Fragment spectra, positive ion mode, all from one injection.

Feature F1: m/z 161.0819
> pk 161.0822 100 [precursor]
> pk 120.0556 92 [C6H6N3+]
> pk 73.0286 57
> pk 93.0447 56 [C5H5N2+]
> pk 68.0498 34 [C4H6N+]
> pk 121.0639 27 [C6H7N3+•]
> pk 96.0443 25
> pk 95.0603 22 [C5H7N2+]
> pk 119.0602 20 [C7H7N2+]
> pk 134.0714 17 [C7H8N3+]
> pk 92.0494 10 [C6H6N+]
> pk 79.0292 10 [C4H3N2+]
> pk 113.0233 10
> pk 54.0344 10 [C3H4N+]
> pk 108.0554 9 [C5H6N3+]
> pk 111.0553 9
> pk 69.0451 8 [C3H5N2+]
> pk 105.0697 8
> pk 146.0720 7
> pk 133.1009 7
> pk 97.0282 7
> pk 69.0339 6
> pk 107.0600 6 [C6H7N2+]
> pk 67.0294 4 [C3H3N2+]
> pk 85.0284 3
> pk 136.0512 3
> pk 99.0078 3
> pk 115.0392 3
> pk 57.0340 3
> pk 94.0527 2
> pk 105.0446 2
> pk 133.0645 2
> pk 69.0531 2
> pk 143.0333 2
> pk 132.0660 2
What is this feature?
Ion formula C8H9N4+; adduct and structure open. Estimated probability 1.00. Elutes at 0.1 min.

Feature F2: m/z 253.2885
> pk 57.0703 100 [C4H9+]
> pk 71.0858 72 [C5H11+]
> pk 85.1012 56 [C6H13+]
> pk 103.0390 18
> pk 89.0596 12
> pk 87.0444 5
> pk 59.0495 3
> pk 83.0858 3
> pk 73.0287 3
> pk 99.9546 3
> pk 109.8767 2
> pk 51.0399 2
What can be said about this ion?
Ion formula C18H37+; adduct and structure open. Estimated probability 1.00. Elutes at 0.1 min.

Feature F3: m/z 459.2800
> pk 89.0597 100 [C4H9O2+]
> pk 133.0858 41 [C6H13O3+]
> pk 73.0287 25 [C3H5O2+]
> pk 177.1120 16 [C8H17O4+]
> pk 87.0439 7 [C4H7O2+]
> pk 131.0713 5
> pk 282.9478 4
> pk 158.8805 4
Identity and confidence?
C20H42O11, seen as [M+H]+; assigned to decaethylene glycol, OCCOCCOCCOCCOCCOCCOCCOCCOCCOCCO. Likely class: Organooxygen compounds. Estimated probability 0.92. Elutes at 0.3 min.
Chance of each structure for C20H42O11 [M+H]+: decaethylene glycol, OCCOCCOCCOCCOCCOCCOCCOCCOCCOCCO (0.92) | not listed (0.08)

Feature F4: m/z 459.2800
> pk 89.0597 100 [C4H9O2+]
> pk 133.0862 54 [C6H13O3+]
> pk 73.0285 22 [C3H5O2+]
> pk 177.1121 22 [C8H17O4+]
> pk 80.9480 6
> pk 311.1729 6
> pk 70.0533 5
Annotation?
C20H42O11, seen as [M+H]+; assigned to decaethylene glycol, OCCOCCOCCOCCOCCOCCOCCOCCOCCOCCO. Likely class: Organooxygen compounds. Estimated probability 0.91. Elutes at 0.8 min.
Chance of each structure for C20H42O11 [M+H]+: decaethylene glycol, OCCOCCOCCOCCOCCOCCOCCOCCOCCOCCO (0.91) | not listed (0.09)

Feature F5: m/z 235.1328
> pk 235.1333 100 [precursor]
> pk 57.0704 20 [C4H9+]
> pk 179.1069 13 [C11H15O2+]
> pk 211.9416 7
> pk 87.0441 6 [C4H7O2+]
> pk 193.9299 6
> pk 138.0549 6
> pk 179.0709 5 [C10H11O3+]
> pk 161.0599 5 [C10H9O2+]
> pk 151.0760 4 [C9H11O2+]
> pk 64.0530 4
> pk 217.1234 4
> pk 67.0673 3
> pk 59.0578 3
Annotation?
Ion formula C14H19O3+; adduct and structure open. Estimated probability 0.99. Elutes at 2.0 min.

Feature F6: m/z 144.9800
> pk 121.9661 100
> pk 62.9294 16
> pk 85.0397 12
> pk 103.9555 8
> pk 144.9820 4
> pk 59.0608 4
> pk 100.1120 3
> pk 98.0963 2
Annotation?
No annotation. Elutes at 2.1 min.

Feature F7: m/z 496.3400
> pk 184.0733 100 [C5H15NO4P+]
> pk 104.1069 91 [C5H14NO+]
> pk 86.0964 21 [C5H12N+]
> pk 496.3373 15 [precursor]
> pk 80.9481 6
> pk 125.0000 4
> pk 60.0813 4
> pk 478.3292 3
> pk 441.1059 2
Annotation?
Lipid: LPC 16:0 (C24H50NO7P, [M+H]+). The spectrum gives chain length, not branching or attachment site. Elutes at 2.1 min.

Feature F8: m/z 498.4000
> pk 89.0598 100 [C4H9O2+]
> pk 133.0859 54 [C6H13O3+]
> pk 57.0703 23 [C4H9+]
> pk 85.1013 20 [C6H13+]
> pk 71.0859 19 [C5H11+]
> pk 177.1119 15 [C8H17O4+]
> pk 327.2006 13 [C14H31O8+]
> pk 80.9482 11
> pk 481.3735 7 [C25H53O8+]
> pk 447.3481 3
> pk 87.0441 3
> pk 101.0710 2
> pk 239.1495 2
> pk 107.0700 2
> pk 151.0861 2
Which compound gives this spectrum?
C25H56NO8+; most likely C25H52O8 as [M+NH4]+. No structure assigned. Likely class: Organooxygen compounds. Estimated probability 1.00. Elutes at 2.3 min.
Chance of each structure for C25H52O8 [M+NH4]+: CCCCCCCCCCCOCCOCCOCCOCCOCCOCCOCCO (0.30) | not listed (0.70)

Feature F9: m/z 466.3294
> pk 294.3146 100 [C20H40N+]
> pk 312.3258 43 [C20H42NO+]
> pk 466.3277 21 [precursor]
> pk 448.3185 13 [C23H47NO5P+]
> pk 80.9480 7
> pk 295.3185 7
> pk 84.0809 6 [C5H10N+]
> pk 81.0699 4 [C6H9+]
> pk 155.0102 4
> pk 89.0602 4
> pk 57.0704 4
> pk 125.0694 3
> pk 108.9202 3
> pk 118.9307 3
What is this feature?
C23H49NO6P+; most likely C23H48NO6P as [M+H]+. No structure assigned. Likely class: Glycerophospholipids. Estimated probability 0.95. Elutes at 2.4 min.
Chance of each structure for C23H48NO6P [M+H]+: CCCCCCCCC=CCCCCCCCCNCCOP(=O)(O)OCC(O)CO (in silico) (0.09) | not listed (0.91)

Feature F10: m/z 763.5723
> pk 580.5068 100
> pk 86.0966 87 [C5H12N+]
> pk 146.9820 48 [C2H5NaO4P+]
> pk 184.0728 41
> pk 704.5006 26 [C39H72NNaO6P+]
> pk 581.5071 25
> pk 80.9480 8
> pk 621.0263 6
> pk 100.8819 6
> pk 215.9956 5
What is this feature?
[M+Na]+ of SM 37:3;O2, C42H81N2O6P. Estimated probability 0.96. Elutes at 2.4 min.

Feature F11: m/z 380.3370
> pk 89.0598 100
> pk 195.1227 48 [C8H19O5+]
> pk 133.0859 48
> pk 71.0858 30 [C5H11+]
> pk 80.9480 25
> pk 57.0703 22 [C4H9+]
> pk 363.3147 22
> pk 349.2744 18
> pk 85.1011 16 [C6H13+]
> pk 331.2617 12
> pk 177.1121 8
> pk 179.1438 8 [C12H19O+]
> pk 107.0705 7 [C4H11O3+]
> pk 251.1996 4
> pk 151.0966 3
> pk 293.2083 3
> pk 196.8655 3
> pk 99.0804 3
> pk 69.0701 3
> pk 303.2660 3
> pk 83.0857 2
> pk 107.0854 2
> pk 90.0630 2
Identity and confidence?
3,6,9,12-Tetraoxatetracosan-1-ol, CCCCCCCCCCCCOCCOCCOCCOCCO or a close isomer (C20H42O5, [M+NH4]+). Likely class: Organooxygen compounds. Estimated probability 0.95. Elutes at 2.5 min.
Chance of each structure for C20H42O5 [M+NH4]+: 3,6,9,12-Tetraoxatetracosan-1-ol, CCCCCCCCCCCCOCCOCCOCCOCCO (0.39) | 2-[2-[2-[2-(5-methylundecoxy)ethoxy]ethoxy]ethoxy]ethanol, CCCCCCC(C)CCCCOCCOCCOCCOCCO (0.05) | not listed (0.56)

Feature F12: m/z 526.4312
> pk 89.0598 100
> pk 133.0860 64
> pk 60.0448 35
> pk 71.0858 33 [C5H11+]
> pk 57.0704 32 [C4H9+]
> pk 177.1121 20
> pk 85.1012 20 [C6H13+]
> pk 73.0286 20 [C3H5O2+]
> pk 327.2006 17 [C14H31O8+]
> pk 270.2781 14 [C17H36NO+]
> pk 282.2784 12 [C18H36NO+]
> pk 300.2905 11
> pk 239.1484 3
> pk 509.4023 3
> pk 221.1380 3
> pk 107.0701 3
> pk 314.3042 3
> pk 328.2026 2
> pk 117.0914 2
> pk 286.2728 2
> pk 447.3447 2
> pk 73.0650 2
> pk 134.0893 2
> pk 87.0440 2
> pk 80.9480 2
What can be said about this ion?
Ion formula C27H60NO8+; adduct and structure open. Likely class: Organooxygen compounds. Estimated probability 1.00. Elutes at 2.5 min.

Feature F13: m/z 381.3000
> pk 349.2733 100 [C22H37O3+]
> pk 331.2628 69 [C22H35O2+]
> pk 363.2881 47 [C23H39O3+]
> pk 179.1429 43 [C12H19O+]
> pk 80.9480 41
> pk 303.2695 27 [C21H35O+]
> pk 71.0860 20 [C5H11+]
> pk 99.0806 19 [C6H11O+]
> pk 123.0805 17 [C8H11O+]
> pk 95.0857 16 [C7H11+]
> pk 89.0600 14
> pk 81.0700 13 [C6H9+]
> pk 251.2011 13 [C16H27O2+]
> pk 109.1010 8 [C8H13+]
> pk 83.0857 8 [C6H11+]
> pk 293.2114 7 [C18H29O3+]
> pk 350.2776 7
> pk 145.0430 6
> pk 133.1016 6 [C10H13+]
> pk 57.0704 6 [C4H9+]
> pk 107.0857 5 [C8H11+]
> pk 123.1170 5 [C9H15+]
> pk 135.1174 4 [C10H15+]
> pk 69.0702 4 [C5H9+]
> pk 151.1119 4 [C10H15O+]
> pk 357.8792 4
> pk 195.1230 4
> pk 133.0857 4
> pk 55.0548 4
> pk 269.3285 4
> pk 175.1493 4
> pk 254.2876 4
> pk 119.0852 3
> pk 129.0480 3
> pk 64.8839 3
> pk 60.9037 3
Which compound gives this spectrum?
Ion formula C23H41O4+; adduct and structure open. Estimated probability 0.99. Elutes at 2.5 min.

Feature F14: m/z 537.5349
> pk 282.2785 100 [C18H36NO+]
> pk 281.2947 30 [C18H37N2+]
> pk 299.3050 24 [C18H39N2O+]
> pk 283.2822 7
> pk 537.5359 6 [precursor]
Best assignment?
C34H69N2O2+; most likely C34H68N2O2 as [M+H]+. No structure assigned. Likely class: Fatty Acyls. Estimated probability 1.00. Elutes at 2.5 min.
Chance of each structure for C34H68N2O2 [M+H]+: N-[2-(hexadecanoylamino)ethyl]hexadecanamide, CCCCCCCCCCCCCCCC(=O)NCCNC(=O)CCCCCCCCCCCCCCC (0.52) | not listed (0.48)

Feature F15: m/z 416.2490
> pk 89.0597 100 [C4H9O2+]
> pk 73.0287 78 [C3H5O2+]
> pk 133.0859 64 [C6H13O3+]
> pk 177.1125 18 [C8H17O4+]
> pk 371.2278 16 [C16H35O9+]
> pk 80.9480 11
> pk 87.0443 4 [C4H7O2+]
> pk 399.2230 3
> pk 109.1011 3
> pk 97.9393 2
Annotation?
C17H38NO10+; most likely C17H34O10 as [M+NH4]+. No structure assigned. Likely class: Carboxylic acids and derivatives. Estimated probability 0.90. Elutes at 2.5 min.
Chance of each structure for C17H34O10 [M+NH4]+: O=COCCOCCOCCOCCOCCOCCOCCOCCO (in silico) (0.21) | not listed (0.79)

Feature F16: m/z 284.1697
> pk 89.0598 100 [C4H9O2+]
> pk 239.1489 58 [C10H23O6+]
> pk 73.0287 56 [C3H5O2+]
> pk 133.0860 55 [C6H13O3+]
> pk 80.9481 12
> pk 177.1121 8 [C8H17O4+]
> pk 152.0571 8
> pk 184.8893 6
> pk 242.2840 6
> pk 151.0966 5 [C6H15O4+]
> pk 87.0441 3
> pk 267.1443 3
> pk 90.9765 3
> pk 240.1530 2
> pk 134.0896 2
What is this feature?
C11H26NO7+; most likely C11H22O7 as [M+NH4]+. No structure assigned. Likely class: Carboxylic acids and derivatives. Estimated probability 0.93. Elutes at 2.6 min.
Chance of each structure for C11H22O7 [M+NH4]+: O=COCCOCCOCCOCCOCCO (in silico) (0.21) | not listed (0.79)

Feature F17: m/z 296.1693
> pk 87.0441 100 [C4H7O2+]
> pk 175.0964 17 [C8H15O4+]
> pk 89.0596 15 [C4H9O2+]
> pk 73.0287 14 [C3H5O2+]
> pk 131.0699 7 [C6H11O3+]
> pk 195.1229 4 [C8H19O5+]
> pk 133.0856 3
> pk 95.9032 3
What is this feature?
Ion formula probably C12H26NO7+. Estimated probability 0.65. Elutes at 4.4 min.

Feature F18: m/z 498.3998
> pk 89.0598 100 [C4H9O2+]
> pk 133.0859 67 [C6H13O3+]
> pk 80.9480 42
> pk 57.0704 25 [C4H9+]
> pk 71.0859 22 [C5H11+]
> pk 85.1013 21 [C6H13+]
> pk 177.1120 20 [C8H17O4+]
> pk 481.3744 9 [C25H53O8+]
> pk 327.2007 7 [C14H31O8+]
> pk 390.1488 6
> pk 90.9763 5
> pk 165.1189 5
> pk 215.0301 4
> pk 73.0654 4 [C4H9O+]
> pk 82.9451 4
> pk 193.0334 4
Identity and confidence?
C25H56NO8+; most likely C25H52O8 as [M+NH4]+. No structure assigned. Likely class: Organooxygen compounds. Estimated probability 0.99. Elutes at 5.3 min.
Chance of each structure for C25H52O8 [M+NH4]+: CCCCCCCCCCCOCCOCCOCCOCCOCCOCCOCCO (0.30) | not listed (0.70)

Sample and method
Acquired on: Q Exactive
Study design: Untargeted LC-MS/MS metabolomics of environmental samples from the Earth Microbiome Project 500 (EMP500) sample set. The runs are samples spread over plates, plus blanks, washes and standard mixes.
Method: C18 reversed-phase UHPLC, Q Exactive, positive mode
Run type: blank
Project: EMP 500 Metabolomics
MassIVE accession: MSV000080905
